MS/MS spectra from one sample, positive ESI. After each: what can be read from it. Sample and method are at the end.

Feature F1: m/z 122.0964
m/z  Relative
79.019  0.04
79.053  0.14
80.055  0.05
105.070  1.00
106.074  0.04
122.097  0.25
The ion is C8H12N+. Likely class: Benzene and substituted derivatives. Elutes at 4.4 min.
Peaks: 122.097 C8H12N+ (precursor); 105.070 C8H9+ loss of NH3; 79.053 C6H7+ loss of C2H5N

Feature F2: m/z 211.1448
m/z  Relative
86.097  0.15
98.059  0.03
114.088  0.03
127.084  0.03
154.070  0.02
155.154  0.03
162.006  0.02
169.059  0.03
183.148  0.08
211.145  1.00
The ion is C11H19N2O2+. Elutes at 2.6 min.
Candidates for C11H18N2O2 [M+H]+, with the chance of each: CCCCC1NC(=O)C2CCCN2C1=O 0.05; Cyclo(proline-leucine), CC(C)CC1NC(=O)C2CCCN2C1=O 0.05; none of these 0.90
Peaks: 211.145 C11H19N2O2+ (precursor); 183.148 C10H19N2O+ loss of CO; 155.154 C9H19N2+ loss of C2O2; 98.059 C5H8NO+; 86.097 C5H12N+

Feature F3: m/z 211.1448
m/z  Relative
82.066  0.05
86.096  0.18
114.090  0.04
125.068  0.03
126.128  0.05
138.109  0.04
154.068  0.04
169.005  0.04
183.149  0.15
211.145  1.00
The ion is C11H19N2O2+. Elutes at 5.2 min.
Candidates for C11H18N2O2 [M+H]+, with the chance of each: Cyclo(proline-leucine), CC(C)CC1NC(=O)C2CCCN2C1=O 0.30; none of these 0.70
Peaks: 211.145 C11H19N2O2+ (precursor); 183.149 C10H19N2O+ loss of CO; 126.128 C8H16N+ loss of C3H3NO2; 114.090 C6H12NO+ loss of C5H7NO; 86.096 C5H12N+; 82.066 C5H8N+

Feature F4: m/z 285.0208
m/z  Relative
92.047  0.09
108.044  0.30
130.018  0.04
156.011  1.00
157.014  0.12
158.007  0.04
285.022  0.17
Best structure, with high confidence: Sulfachloropyridazine, Nc1ccc(S(=O)(=O)Nc2ccc(Cl)nn2)cc1 (C10H9ClN4O2S, [M+H]+). Likely class: Benzene and substituted derivatives. Elutes at 2.6 min.
Candidates for C10H9ClN4O2S [M+H]+, with the chance of each: Sulfachloropyridazine, Nc1ccc(S(=O)(=O)Nc2ccc(Cl)nn2)cc1 0.91; Sulfaclozine, Nc1ccc(S(=O)(=O)Nc2cncc(Cl)n2)cc1 0.04; none of these 0.05
Peaks: 285.022 C10H10ClN4O2S+ (precursor); 156.011 C6H6NO2S+ (piece *S(=O)(=O)c1ccc(N)cc1); 108.044 C6H6NO+

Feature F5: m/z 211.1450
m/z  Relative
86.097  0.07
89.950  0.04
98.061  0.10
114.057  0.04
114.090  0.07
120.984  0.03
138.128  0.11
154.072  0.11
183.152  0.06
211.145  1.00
[M+H]+ of C11H18N2O2: Cyclo(proline-leucine), CC(C)CC1NC(=O)C2CCCN2C1=O, or an isomer much like it. Likely class: Carboxylic acids and derivatives. Elutes at 3.1 min.
Candidates for C11H18N2O2 [M+H]+, with the chance of each: Cyclo(proline-leucine), CC(C)CC1NC(=O)C2CCCN2C1=O 0.44; CCCCC1NC(=O)C2CCCN2C1=O 0.05; none of these 0.51
Peaks: 211.145 C11H19N2O2+ (precursor); 138.128 C9H16N+ loss of C2H3NO2; 114.090 C6H12NO+ loss of C5H7NO; 98.061 C5H8NO+; 86.097 C5H12N+

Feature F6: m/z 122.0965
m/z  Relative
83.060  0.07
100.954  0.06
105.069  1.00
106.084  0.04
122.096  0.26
The ion is C8H12N+. Elutes at 6.6 min.
Peaks: 122.096 C8H12N+ (precursor); 105.069 C8H9+ loss of NH3

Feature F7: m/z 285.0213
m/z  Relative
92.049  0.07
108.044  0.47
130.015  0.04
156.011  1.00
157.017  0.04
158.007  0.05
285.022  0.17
Neutral formula C10H9ClN4O2S ([M+H]+); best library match Sulfachloropyridazine, SMILES c1cc(S(=O)(=O)Nc2ccc(Cl)nn2)ccc1N. Alternative with the same formula: Sulfaclozine (Nc1ccc(S(=O)(=O)Nc2cncc(Cl)n2)cc1). Compound class: Benzenoids > Benzene and substituted derivatives. Elutes at 2.5 min.
Peaks: 285.022 C10H10ClN4O2S+ (precursor); 156.011 C6H6NO2S+; 130.015 C4H5ClN3+; 108.044 C6H6NO+; 92.049 C6H6N+

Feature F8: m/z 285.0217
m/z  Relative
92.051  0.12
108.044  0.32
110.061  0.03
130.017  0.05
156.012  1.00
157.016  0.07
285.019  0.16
Level 2: Sulfachloropyridazine | C10H9ClN4O2S | [M+H]+ | Nc1ccc(S(=O)(=O)Nc2ccc(Cl)nn2)cc1 Ambiguous: Sulfaclozine (Nc1ccc(S(=O)(=O)Nc2cncc(Cl)n2)cc1) fits too. Elutes at 2.6 min.
Peaks: 285.019 C10H10ClN4O2S+ (precursor); 156.012 C6H6NO2S+; 130.017 C4H5ClN3+; 110.061 C6H8NO+; 108.044 C6H6NO+; 92.051 C6H6N+

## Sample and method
Acquired on: maXis 4G
Sample: run type: blank
Data set: AMG Bloom Attack
